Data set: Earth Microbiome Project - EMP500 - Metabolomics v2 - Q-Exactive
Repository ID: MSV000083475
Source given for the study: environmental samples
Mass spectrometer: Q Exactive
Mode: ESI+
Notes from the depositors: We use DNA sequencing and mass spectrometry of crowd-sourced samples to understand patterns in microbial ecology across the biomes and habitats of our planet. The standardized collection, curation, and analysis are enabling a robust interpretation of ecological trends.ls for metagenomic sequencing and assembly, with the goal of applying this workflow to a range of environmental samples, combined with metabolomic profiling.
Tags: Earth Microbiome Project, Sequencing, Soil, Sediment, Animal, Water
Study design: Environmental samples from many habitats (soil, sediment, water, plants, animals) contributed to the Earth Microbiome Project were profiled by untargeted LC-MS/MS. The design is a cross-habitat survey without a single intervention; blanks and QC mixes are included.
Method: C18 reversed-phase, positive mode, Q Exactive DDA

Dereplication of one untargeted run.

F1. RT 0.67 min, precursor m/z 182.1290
84.0445 <5> [C4H6NO+ (C5H10N2 lost)] 99.0916 <2> [C5H11N2+ (C4H5NO lost)] 109.0395 <2> [C5H5N2O+ (C4H11N lost)] 126.0312 <2> 136.0759 <3> [C8H10NO+ (CH6N2 lost)] 137.0710 <2> [C7H9N2O+ (C2H7N lost)] 154.0976 <22> [C7H12N3O+ (C2H4 lost)] 164.0471 <2> 176.9804 <2> 182.1289 <100> [C9H16N3O+ precursor]
What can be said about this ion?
Likely formula C9H15N3O ([M+H]+, ion C9H16N3O+). Likely class: Organonitrogen compounds. Estimated probability 0.96.
Candidates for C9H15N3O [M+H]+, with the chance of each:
2-(diethylamino)-4-methyl-1H-pyrimidin-6-one, CCN(CC)c1nc(C)cc(=O)[nH]1 (0.49)
not listed (0.51)

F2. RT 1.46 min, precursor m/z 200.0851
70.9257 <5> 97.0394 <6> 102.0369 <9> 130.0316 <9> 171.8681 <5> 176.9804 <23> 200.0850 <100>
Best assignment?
Unknown.

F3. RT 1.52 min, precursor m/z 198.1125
57.0340 <10> [C3H5O+ (C7H11NO2 lost)] 104.9006 <7> 124.0755 <18> [C7H10NO+ (C3H6O2 lost)] 137.0596 <16> [C8H9O2+ (C2H7NO lost)] 138.0913 <13> [C8H12NO+ (C2H4O2 lost)] 152.1065 <13> [C9H14NO+ (CH2O2 lost)] 162.0913 <16> [C10H12NO+ (2 H2O lost)] 174.9849 <28> 180.1015 <59> [C10H14NO2+ (H2O lost)] 198.1124 <100> [C10H16NO3+ precursor]
What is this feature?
Ion formula C10H16NO3+; adduct and structure open. Estimated probability 0.99.

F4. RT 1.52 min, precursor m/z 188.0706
91.9559 <3> 130.0649 <7> [C9H8N+ (C2H2O2 lost)] 142.0649 <4> 144.0809 <5> [C10H10N+ (CO2 lost)] 145.0522 <5> 146.0601 <16> [C9H8NO+ (C2H2O lost)] 160.0757 <100> [C10H10NO+ (CO lost)] 170.0961 <4> 174.0545 <10> [C10H8NO2+ (CH2 lost)] 188.0701 <88> [C11H10NO2+ precursor]
Annotation?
Ion formula C11H10NO2+; adduct and structure open. Estimated probability 0.99.

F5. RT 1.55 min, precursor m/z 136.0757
55.9348 <10> 56.9652 <8> 72.9374 <3> 90.9478 <6> 91.0542 <100> [C7H7+ (CH3NO lost)] 94.0653 <3> 119.0495 <5> [C8H7O+ (NH3 lost)] 125.9609 <3> 126.9553 <4> 136.0756 <32> [C8H10NO+ precursor]
What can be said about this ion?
Ion formula C8H10NO+; adduct and structure open. Likely class: Benzene and substituted derivatives. Estimated probability 1.00.

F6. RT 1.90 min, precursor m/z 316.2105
62.0603 <7> [C2H8NO+] 67.0647 <6> 86.0965 <28> [C5H12N+] 102.0913 <100> [C5H12NO+] 119.9144 <6> 123.1166 <16> [C9H15+ (C7H15NO5 lost)] 199.1805 <11> 316.2126 <38> [C16H30NO5+ precursor]
Annotation?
Likely formula C16H29NO5 ([M+H]+, ion C16H30NO5+). Likely class: Fatty Acyls. Estimated probability 0.93.
Candidates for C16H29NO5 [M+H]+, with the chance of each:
COC(=O)CCC(=O)OCCN1C(C)(C)CC(O)CC1(C)C (0.10)
CC1(C)CC(OC(=O)CCCC(=O)O)CC(C)(C)N1CCO (in silico) (0.04)
COC(=O)CCC(=O)OC1CC(C)(C)N(CCO)C(C)(C)C1 (in silico) (0.04)
not listed (0.82)

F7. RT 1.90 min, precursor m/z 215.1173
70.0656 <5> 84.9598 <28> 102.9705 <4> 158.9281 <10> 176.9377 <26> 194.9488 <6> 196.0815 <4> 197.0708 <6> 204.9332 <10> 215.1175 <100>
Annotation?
No annotation.

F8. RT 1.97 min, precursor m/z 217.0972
86.0967 <7> 121.1205 <5> 146.1177 <6> 157.0762 <47> [C10H9N2+ (C2H4O2 lost)] 157.0878 <6> 199.0863 <85> [C12H11N2O+ (H2O lost)] 217.0968 <100> [C12H13N2O2+ precursor]
Identity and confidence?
Likely formula C12H12N2O2 ([M+H]+, ion C12H13N2O2+). Estimated probability 0.96.
Candidates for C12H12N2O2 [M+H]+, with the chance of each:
3-(5-phenyl-1H-imidazol-2-yl)propanoic acid, O=C(O)CCc1ncc(-c2ccccc2)[nH]1 (0.44)
not listed (0.56)
